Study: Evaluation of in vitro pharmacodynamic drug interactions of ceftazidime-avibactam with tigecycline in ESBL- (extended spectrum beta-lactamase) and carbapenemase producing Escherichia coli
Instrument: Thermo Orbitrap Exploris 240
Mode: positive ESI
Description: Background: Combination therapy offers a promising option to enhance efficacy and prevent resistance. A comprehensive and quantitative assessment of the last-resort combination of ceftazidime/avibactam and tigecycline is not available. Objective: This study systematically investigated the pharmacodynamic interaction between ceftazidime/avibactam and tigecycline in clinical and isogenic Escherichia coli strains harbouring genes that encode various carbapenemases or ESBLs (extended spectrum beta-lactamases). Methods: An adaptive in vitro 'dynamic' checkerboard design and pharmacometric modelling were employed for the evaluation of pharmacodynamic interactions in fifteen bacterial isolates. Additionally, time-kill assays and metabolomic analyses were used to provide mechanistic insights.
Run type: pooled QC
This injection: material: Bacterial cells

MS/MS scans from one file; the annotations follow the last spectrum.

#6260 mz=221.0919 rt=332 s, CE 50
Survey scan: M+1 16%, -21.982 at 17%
80.975 49
94.065 48 C6H8N+
123.873 46
130.065 722 C9H8N+ (C2H5NO3 lost)
132.044 612 C8H6NO+ (C3H7NO2 lost)
157.076 298 C10H9N2+ (CH2O2 + H2O lost)
158.060 999 C10H8NO+ (CH5NO2 lost)
175.086 799 C10H11N2O+ (CH2O2 lost)
221.091 57 precursor
#6275 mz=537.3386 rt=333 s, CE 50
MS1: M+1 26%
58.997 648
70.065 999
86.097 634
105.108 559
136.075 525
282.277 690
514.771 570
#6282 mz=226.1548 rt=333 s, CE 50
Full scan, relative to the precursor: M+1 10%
70.065 345 C4H8N+
84.081 227 C5H10N+
98.060 28
112.075 34
125.071 516 C6H9N2O+
153.066 28
154.074 121 C7H10N2O2+•
181.134 104 C10H17N2O+ (CH3NO lost)
209.128 999 C11H17N2O2+ (NH3 lost)
226.155 218 precursor
#6297 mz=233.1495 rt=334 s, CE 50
56.049 126 C3H6N+
58.065 92 C3H8N+
59.073 55
72.081 38
74.060 550 C3H8NO+
86.096 237 C5H12N+
98.071 60
116.082 256
118.086 999 C5H12NO2+
132.102 82 C6H14NO2+
#6305 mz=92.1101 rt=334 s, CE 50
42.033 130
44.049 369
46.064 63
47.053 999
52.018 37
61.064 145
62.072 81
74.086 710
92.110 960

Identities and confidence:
6260 (221.0919): Likely formula C11H12N2O3 ([M+H]+, ion C11H13N2O3+). Class: Indoles and derivatives.
Structure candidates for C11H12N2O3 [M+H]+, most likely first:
- Oxindolylalanine, NC(CC1C(=O)Nc2ccccc21)C(=O)O 0.37
- O=C(O)C1CC2c3ccccc3NOC2N1 0.04
- 2-(3-amino-2-oxo-3,4-dihydro-1H-quinolin-4-yl)acetic acid, NC1C(=O)Nc2ccccc2C1CC(=O)O 0.04
- O=C(O)C1CC2(O)c3ccccc3NC2N1 0.03
- not listed 0.52
6275 (537.3386): No annotation.
6282 (226.1548): The ion is C11H20N3O2+.
6297 (233.1495): Likely formula C10H20N2O4 ([M+H]+, ion C10H21N2O4+).
Structure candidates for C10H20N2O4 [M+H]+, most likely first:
- Threonylleucine, CC(C)CC(NC(=O)C(N)C(C)O)C(=O)O 0.07
- Thr-Ile, CCC(C)C(NC(=O)C(N)C(C)O)C(=O)O 0.03
- not listed 0.90
6305 (92.1101): Unknown.
